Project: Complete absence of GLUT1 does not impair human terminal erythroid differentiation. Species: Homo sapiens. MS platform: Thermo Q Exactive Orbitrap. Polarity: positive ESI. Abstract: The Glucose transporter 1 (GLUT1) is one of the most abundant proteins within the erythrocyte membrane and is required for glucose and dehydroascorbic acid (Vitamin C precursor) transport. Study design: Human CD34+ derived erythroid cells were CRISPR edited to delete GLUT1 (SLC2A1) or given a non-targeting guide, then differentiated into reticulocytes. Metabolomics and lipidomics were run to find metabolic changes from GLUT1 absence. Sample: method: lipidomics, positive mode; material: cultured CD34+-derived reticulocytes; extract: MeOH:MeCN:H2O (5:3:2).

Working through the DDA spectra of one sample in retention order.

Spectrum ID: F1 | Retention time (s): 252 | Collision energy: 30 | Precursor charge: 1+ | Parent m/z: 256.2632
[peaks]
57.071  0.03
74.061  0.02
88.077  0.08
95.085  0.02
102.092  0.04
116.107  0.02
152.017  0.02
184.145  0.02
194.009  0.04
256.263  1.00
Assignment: Ion formula C16H34NO+; adduct and structure open. Likely class: Fatty Acyls. May be an in-source fragment.
Fragment ions: 57.071 C4H9+ (C12H25NO lost); 74.061 C3H8NO+ (C13H26 lost); 88.077 C4H10NO+ (C12H24 lost); 95.085 C7H11+ (C9H23NO lost); 102.092 C5H12NO+ (C11H22 lost); 116.107 C6H14NO+ (C10H20 lost); 256.263 C16H34NO+ precursor

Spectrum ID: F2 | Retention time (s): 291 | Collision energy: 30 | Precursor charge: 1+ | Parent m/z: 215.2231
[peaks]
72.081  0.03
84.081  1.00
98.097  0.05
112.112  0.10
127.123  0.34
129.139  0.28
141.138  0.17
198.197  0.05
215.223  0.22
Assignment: C11H27N4+; most likely C11H26N4 as [M+H]+. No structure assigned. Likely class: Organonitrogen compounds.
Fragment ions: 84.081 C5H10N+ (C6H17N3 lost); 98.097 C6H12N+ (C5H15N3 lost); 112.112 C7H14N+ (C4H13N3 lost); 127.123 C7H15N2+ (C4H12N2 lost); 129.139 C7H17N2+ (C4H10N2 lost); 141.138 C8H17N2+ (C3H10N2 lost); 198.197 C11H24N3+ (NH3 lost); 215.223 C11H27N4+ precursor
Candidates for C11H26N4 [M+H]+, with the chance of each: 0.23 C=NCCCNCCCCNCCCN; 0.06 1,4,8,12-tetrazacyclopentadecane, C1CNCCCNCCNCCCNC1; 0.04 1,4,7,11-tetrazacyclopentadecane, C1CCNCCNCCNCCCNC1; 0.67 none of these

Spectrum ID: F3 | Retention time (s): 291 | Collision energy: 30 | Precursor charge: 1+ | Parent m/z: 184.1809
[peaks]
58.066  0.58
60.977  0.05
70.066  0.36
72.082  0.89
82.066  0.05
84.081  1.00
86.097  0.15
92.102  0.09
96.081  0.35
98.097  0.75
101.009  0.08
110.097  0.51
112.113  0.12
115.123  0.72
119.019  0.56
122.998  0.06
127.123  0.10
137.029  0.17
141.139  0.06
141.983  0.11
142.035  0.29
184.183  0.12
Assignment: Ion formula C10H22N3+; adduct and structure open.
Fragment ions: 58.066 C3H8N+ (C7H14N2 lost); 70.066 C4H8N+ (C6H14N2 lost); 72.082 C4H10N+ (C6H12N2 lost); 82.066 C5H8N+ (C5H14N2 lost); 84.081 C5H10N+ (C5H12N2 lost); 86.097 C5H12N+ (C5H10N2 lost); 96.081 C6H10N+ (C4H12N2 lost); 98.097 C6H12N+ (C4H10N2 lost); 110.097 C7H12N+ (C3H10N2 lost); 112.113 C7H14N+ (C3H8N2 lost); 115.123 C6H15N2+ (C4H7N lost); 127.123 C7H15N2+ (C3H7N lost); 141.139 C8H17N2+ (C2H5N lost); 184.183 C10H22N3+ precursor

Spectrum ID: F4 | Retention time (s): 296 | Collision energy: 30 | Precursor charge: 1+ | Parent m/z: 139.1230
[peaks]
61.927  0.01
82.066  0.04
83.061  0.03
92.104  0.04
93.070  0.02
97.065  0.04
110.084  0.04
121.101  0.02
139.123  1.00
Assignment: C8H15N2+; most likely C8H14N2 as [M+H]+. No structure assigned.
Fragment ions: 82.066 C5H8N+ (C3H7N lost); 83.061 C4H7N2+ (C4H8 lost); 93.070 C7H9+ (CH6N2 lost); 139.123 C8H15N2+ precursor

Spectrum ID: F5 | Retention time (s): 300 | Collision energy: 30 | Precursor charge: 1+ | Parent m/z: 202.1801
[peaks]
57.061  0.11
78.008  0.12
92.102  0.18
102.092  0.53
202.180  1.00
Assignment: Ion formula C11H24NO2+; adduct and structure open.
Fragment ions: 102.092 C5H12NO+ (C6H12O lost); 202.180 C11H24NO2+ precursor
Candidates for C11H23NO2 [M+H]+, with the chance of each: 0.15 4-Hydroxy-1-(2-hydroxyethyl)-2,2,6,6-tetramethylpiperidine, CC1(C)CC(O)CC(C)(C)N1CCO; 0.85 none of these
